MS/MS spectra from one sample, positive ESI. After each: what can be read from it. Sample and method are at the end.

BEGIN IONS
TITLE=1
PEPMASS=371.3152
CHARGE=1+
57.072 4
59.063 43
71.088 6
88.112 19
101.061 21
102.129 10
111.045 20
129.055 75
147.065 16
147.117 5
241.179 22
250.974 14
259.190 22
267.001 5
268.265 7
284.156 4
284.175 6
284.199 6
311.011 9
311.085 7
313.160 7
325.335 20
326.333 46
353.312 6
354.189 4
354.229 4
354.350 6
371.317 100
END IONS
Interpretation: The ion is C22H43O4+. (p = 0.98). Elutes at 255 s.
Annotated peaks: 371.317 C22H43O4+ precursor; 259.190 C14H27O4+; 241.179 C14H25O3+; 147.117 C11H15+; 147.065 C6H11O4+; 129.055 C6H9O3+; 111.045 C6H7O2+; 101.061 C5H9O2+

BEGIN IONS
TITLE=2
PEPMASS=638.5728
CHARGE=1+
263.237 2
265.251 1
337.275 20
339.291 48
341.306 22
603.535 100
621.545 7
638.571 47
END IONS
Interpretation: diacylglycerol; DG 36:2; C39H72O5; [M+NH4]+. Elutes at 484 s.
Annotated peaks: 638.571 C39H76NO5+ precursor; 621.545 C39H73O5+; 603.535 C39H71O4+; 341.306 C21H41O3+; 339.291 C21H39O3+; 337.275 C21H37O3+

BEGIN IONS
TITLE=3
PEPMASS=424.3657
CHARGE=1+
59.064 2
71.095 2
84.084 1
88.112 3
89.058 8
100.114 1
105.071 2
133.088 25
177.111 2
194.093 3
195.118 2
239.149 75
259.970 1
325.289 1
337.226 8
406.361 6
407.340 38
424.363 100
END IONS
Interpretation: The ion is C22H50NO6+. Class: Organooxygen compounds. (p = 0.99). Elutes at 308 s.
Annotated peaks: 424.363 C22H50NO6+ precursor; 407.340 C22H47O6+; 239.149 C10H23O6+

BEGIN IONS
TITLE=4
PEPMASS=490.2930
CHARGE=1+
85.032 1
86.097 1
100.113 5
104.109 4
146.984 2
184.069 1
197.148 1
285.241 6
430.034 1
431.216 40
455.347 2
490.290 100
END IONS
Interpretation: Lipid LPC 14:0 (C22H46NO7P, [M+Na]+); chains and positions are not fixed. (p = 0.92). Elutes at 59 s.
Annotated peaks: 490.290 C22H46NNaO7P+ precursor; 431.216 C19H37NaO7P+; 100.113 C6H14N+

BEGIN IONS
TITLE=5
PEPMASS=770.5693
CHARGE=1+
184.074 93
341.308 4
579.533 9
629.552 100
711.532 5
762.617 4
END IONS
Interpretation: The ion is C43H81NO8P+. Class: Glycerophospholipids. (p = 1.00). Elutes at 433 s.
Annotated peaks: 711.532 C41H76O7P+; 629.552 C41H73O4+; 579.533 C37H71O4+; 184.074 C5H15NO4P+

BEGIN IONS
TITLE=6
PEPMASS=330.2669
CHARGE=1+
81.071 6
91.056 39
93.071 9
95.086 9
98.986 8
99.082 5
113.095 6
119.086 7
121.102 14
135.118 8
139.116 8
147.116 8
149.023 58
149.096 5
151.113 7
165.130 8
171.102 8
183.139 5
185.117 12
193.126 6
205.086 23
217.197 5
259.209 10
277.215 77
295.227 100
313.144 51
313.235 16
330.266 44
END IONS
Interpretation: Ion C18H36NO4+, likely [M+NH4]+ of C18H32O4; structure open. (p = 0.94). Elutes at 32 s.
Annotated peaks: 330.266 C18H36NO4+ precursor; 295.227 C18H31O3+; 277.215 C18H29O2+; 185.117 C10H17O3+; 183.139 C11H19O2+; 171.102 C9H15O3+; 151.113 C10H15O+; 149.096 C10H13O+; 147.116 C11H15+; 121.102 C9H13+; 119.086 C9H11+; 113.095 C7H13O+; 99.082 C6H11O+; 95.086 C7H11+; 93.071 C7H9+; 81.071 C6H9+

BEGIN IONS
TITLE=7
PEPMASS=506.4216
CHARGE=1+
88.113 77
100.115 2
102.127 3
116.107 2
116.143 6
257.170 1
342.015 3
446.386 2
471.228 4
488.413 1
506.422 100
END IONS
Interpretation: Best formula C31H55NO4 as [M+H]+; not identified further. Elutes at 293 s.
Annotated peaks: 506.422 C31H56NO4+ precursor; 116.143 C7H18N+; 88.113 C5H14N+

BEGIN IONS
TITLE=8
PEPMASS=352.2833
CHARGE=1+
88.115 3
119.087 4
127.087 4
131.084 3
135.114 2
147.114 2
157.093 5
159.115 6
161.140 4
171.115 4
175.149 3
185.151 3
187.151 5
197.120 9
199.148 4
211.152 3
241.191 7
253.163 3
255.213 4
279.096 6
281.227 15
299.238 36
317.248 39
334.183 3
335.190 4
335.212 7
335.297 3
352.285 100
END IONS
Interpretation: The ion is C21H38NO3+. Class: Steroids and steroid derivatives. (p = 0.96). Elutes at 53 s.
Candidates for C21H34O3 [M+NH4]+, with the chance of each: 0.15 CC(=O)C1CCC2C3CC(O)C4CC(O)CCC4(C)C3CCC12C; 0.09 5alpha-pregnan-3alpha,11beta-diol-20-one, CC(=O)C1CCC2C3CCC4CC(O)CCC4(C)C3C(O)CC12C; 0.05 3alpha,12alpha-Dihydroxy-5beta-pregnan-20-one, CC(=O)C1CCC2C3CCC4CC(O)CCC4(C)C3CC(O)C12C; 0.71 something else
Annotated peaks: 352.285 C21H38NO3+ precursor; 317.248 C21H33O2+; 299.238 C21H31O+; 281.227 C21H29+; 255.213 C19H27+; 175.149 C13H19+; 119.087 C9H11+

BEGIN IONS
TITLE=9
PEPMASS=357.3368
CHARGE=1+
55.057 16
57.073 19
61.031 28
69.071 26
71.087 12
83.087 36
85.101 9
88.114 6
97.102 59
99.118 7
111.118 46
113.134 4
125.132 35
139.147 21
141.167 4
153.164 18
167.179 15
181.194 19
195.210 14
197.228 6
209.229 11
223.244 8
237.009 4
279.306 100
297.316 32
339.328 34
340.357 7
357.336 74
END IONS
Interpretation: Ion C22H45O3+, likely [M+H]+ of C22H44O3; structure open. (p = 0.89). Elutes at 218 s.
Candidates for C22H44O3 [M+H]+, with the chance of each: 0.08 2-hydroxyicosyl acetate, CCCCCCCCCCCCCCCCCCC(O)COC(C)=O; 0.05 [(7R,11R)-3-hydroxy-3,7,11,15-tetramethylhexadecyl] acetate, CC(=O)OCCC(C)(O)CCCC(C)CCCC(C)CCCC(C)C; 0.04 20-hydroxyicosyl acetate, CC(=O)OCCCCCCCCCCCCCCCCCCCCO; 0.83 something else
Annotated peaks: 357.336 C22H45O3+ precursor; 339.328 C22H43O2+; 297.316 C20H41O+; 279.306 C20H39+; 223.244 C16H31+; 195.210 C14H27+; 181.194 C13H25+; 167.179 C12H23+; 153.164 C11H21+; 139.147 C10H19+; 125.132 C9H17+; 111.118 C8H15+; 99.118 C7H15+; 97.102 C7H13+; 85.101 C6H13+; 83.087 C6H11+

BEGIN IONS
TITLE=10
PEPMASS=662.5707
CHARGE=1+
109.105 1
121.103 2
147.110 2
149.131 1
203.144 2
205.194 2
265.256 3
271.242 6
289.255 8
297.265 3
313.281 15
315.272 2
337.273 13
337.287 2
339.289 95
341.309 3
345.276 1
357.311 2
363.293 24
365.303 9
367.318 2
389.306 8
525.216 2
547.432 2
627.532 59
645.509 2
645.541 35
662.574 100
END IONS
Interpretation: The ion is C41H76NO5+. Class: Glycerolipids. (p = 0.99). Elutes at 472 s.
Annotated peaks: 662.574 C41H76NO5+ precursor; 627.532 C41H71O4+; 389.306 C25H41O3+; 365.303 C23H41O3+; 363.293 C26H37N+•; 339.289 C21H39O3+; 337.273 C21H37O3+; 289.255 C20H33O+; 271.242 C20H31+

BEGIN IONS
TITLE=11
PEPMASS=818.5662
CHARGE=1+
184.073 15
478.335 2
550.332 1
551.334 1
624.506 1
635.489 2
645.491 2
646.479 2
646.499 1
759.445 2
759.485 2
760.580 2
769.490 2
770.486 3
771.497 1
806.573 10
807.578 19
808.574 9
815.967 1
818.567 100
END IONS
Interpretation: Formula only (level 4): ion C47H81NO8P+; adduct uncertain. Elutes at 363 s.
Annotated peaks: 818.567 C47H81NO8P+ precursor; 760.580 C46H81O6P+•; 646.479 C35H69NO7P+; 550.332 C30H49NO6P+; 184.073 C5H15NO4P+

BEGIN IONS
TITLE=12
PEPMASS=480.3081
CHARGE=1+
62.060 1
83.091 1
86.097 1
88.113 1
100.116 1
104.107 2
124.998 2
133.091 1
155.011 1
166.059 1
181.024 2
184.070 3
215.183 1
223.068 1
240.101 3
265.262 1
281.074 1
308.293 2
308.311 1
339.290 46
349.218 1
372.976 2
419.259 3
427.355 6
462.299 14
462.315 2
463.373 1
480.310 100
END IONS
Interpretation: The ion is C23H47NO7P+. Class: Glycerophospholipids. (p = 1.00). Elutes at 106 s.
Annotated peaks: 480.310 C23H47NO7P+ precursor; 462.299 C23H45NO6P+; 419.259 C21H40O6P+; 339.290 C21H39O3+; 308.293 C20H38NO+; 104.107 C5H14NO+

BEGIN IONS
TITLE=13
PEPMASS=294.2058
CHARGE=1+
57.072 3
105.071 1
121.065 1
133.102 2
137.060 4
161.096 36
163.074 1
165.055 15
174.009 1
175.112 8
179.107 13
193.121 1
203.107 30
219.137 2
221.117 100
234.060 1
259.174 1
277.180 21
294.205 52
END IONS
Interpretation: The ion is C17H28NO3+. Class: Benzene and substituted derivatives. (p = 1.00). Elutes at 53 s.
Annotated peaks: 294.205 C17H28NO3+ precursor; 277.180 C17H25O3+; 221.117 C13H17O3+; 179.107 C11H15O2+; 175.112 C12H15O+; 165.055 C9H9O3+; 161.096 C11H13O+

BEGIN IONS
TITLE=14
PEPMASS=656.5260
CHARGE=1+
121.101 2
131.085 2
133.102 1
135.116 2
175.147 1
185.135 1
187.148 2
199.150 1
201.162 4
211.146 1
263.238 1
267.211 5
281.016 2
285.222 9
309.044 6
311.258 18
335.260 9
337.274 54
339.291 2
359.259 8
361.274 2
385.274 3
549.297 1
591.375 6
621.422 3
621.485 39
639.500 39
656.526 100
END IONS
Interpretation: diacylglycerol; DG 38:7; C41H66O5; [M+NH4]+. Sum composition; the individual chains are not resolved. Elutes at 414 s.
Annotated peaks: 656.526 C41H70NO5+ precursor; 639.500 C41H67O5+; 621.485 C41H65O4+; 385.274 C25H37O3+; 361.274 C23H37O3+; 359.259 C23H35O3+; 339.291 C21H39O3+; 337.274 C21H37O3+; 335.260 C21H35O3+; 311.258 C19H35O3+; 285.222 C20H29O+; 267.211 C20H27+

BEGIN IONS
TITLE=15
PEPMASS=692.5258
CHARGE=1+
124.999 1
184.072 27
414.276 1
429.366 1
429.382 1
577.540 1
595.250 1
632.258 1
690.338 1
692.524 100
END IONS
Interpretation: Lipid: PC 29:0 (C37H74NO8P, [M+H]+). Elutes at 339 s.
Annotated peaks: 692.524 C37H75NO8P+ precursor; 184.072 C5H15NO4P+

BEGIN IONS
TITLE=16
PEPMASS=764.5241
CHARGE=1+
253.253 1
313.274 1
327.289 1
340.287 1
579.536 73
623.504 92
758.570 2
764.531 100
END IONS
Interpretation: PE 38:6, C43H74NO8P, [M+H]+; phosphatidylethanolamine by its class-specific fragments. Elutes at 374 s.
Annotated peaks: 764.531 C43H75NO8P+ precursor; 623.504 C41H67O4+; 579.536 C37H71O4+

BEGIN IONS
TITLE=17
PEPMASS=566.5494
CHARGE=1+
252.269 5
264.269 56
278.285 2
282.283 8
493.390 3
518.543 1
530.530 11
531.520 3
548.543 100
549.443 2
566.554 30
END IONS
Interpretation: Lipid Cer 18:1;O2/18:0 (C36H71NO3, [M+H]+), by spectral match. Class: ceramide. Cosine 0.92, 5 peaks. Elutes at 446 s.
Annotated peaks: 566.554 C36H72NO3+ precursor; 548.543 C36H70NO2+; 530.530 C36H68NO+; 264.269 C18H34N+; 252.269 C17H34N+

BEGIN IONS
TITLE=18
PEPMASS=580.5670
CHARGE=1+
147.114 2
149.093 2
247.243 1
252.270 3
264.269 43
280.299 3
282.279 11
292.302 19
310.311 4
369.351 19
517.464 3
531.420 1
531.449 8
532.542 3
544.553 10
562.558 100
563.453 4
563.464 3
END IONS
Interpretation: [M+H]+ of Cer 37:1;O2, C37H73NO3 (rule-based lipid annotation). Elutes at 458 s.
Annotated peaks: 562.558 C37H72NO2+; 292.302 C20H38N+; 282.279 C18H36NO+; 264.269 C18H34N+

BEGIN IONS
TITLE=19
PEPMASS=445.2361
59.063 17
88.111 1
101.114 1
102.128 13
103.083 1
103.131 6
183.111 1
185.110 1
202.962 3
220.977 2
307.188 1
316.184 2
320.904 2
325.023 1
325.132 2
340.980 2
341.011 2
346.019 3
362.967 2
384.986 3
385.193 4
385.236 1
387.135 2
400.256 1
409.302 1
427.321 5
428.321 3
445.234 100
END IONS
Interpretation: Unknown. Elutes at 52 s.

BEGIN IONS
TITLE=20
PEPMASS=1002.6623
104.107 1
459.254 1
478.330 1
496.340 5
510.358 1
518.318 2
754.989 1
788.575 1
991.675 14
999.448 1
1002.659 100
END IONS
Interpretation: Not annotated. Elutes at 95 s.

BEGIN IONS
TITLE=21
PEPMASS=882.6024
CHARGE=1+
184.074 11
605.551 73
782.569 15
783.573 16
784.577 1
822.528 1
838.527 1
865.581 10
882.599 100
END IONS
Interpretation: Level 4: C45H89NO13P+. Elutes at 371 s.
Annotated peaks: 882.599 C45H89NO13P+ precursor; 865.581 C45H86O13P+; 783.573 C41H84O11P+; 605.551 C39H73O4+; 184.074 C5H15NO4P+

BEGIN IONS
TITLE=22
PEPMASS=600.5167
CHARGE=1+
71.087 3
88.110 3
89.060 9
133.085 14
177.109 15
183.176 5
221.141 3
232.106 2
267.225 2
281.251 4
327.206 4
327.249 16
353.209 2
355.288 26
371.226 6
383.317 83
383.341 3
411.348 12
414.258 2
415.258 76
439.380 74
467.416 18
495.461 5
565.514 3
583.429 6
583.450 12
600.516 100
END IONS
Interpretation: The ion is C35H70NO6+. Class: Glycerolipids. (p = 1.00). Elutes at 468 s.
Annotated peaks: 600.516 C35H70NO6+ precursor; 467.416 C32H53NO+•; 439.380 C27H51O4+; 411.348 C25H47O4+; 383.317 C23H43O4+; 183.176 C12H23O+

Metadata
Sample origin: Rattus norvegicus
Sample: method: RP LC-QTOF; material: plasma
Dataset: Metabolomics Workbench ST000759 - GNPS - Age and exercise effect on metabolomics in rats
Tags: Metabolomics Workbench, ST000759, MS analysis
Repository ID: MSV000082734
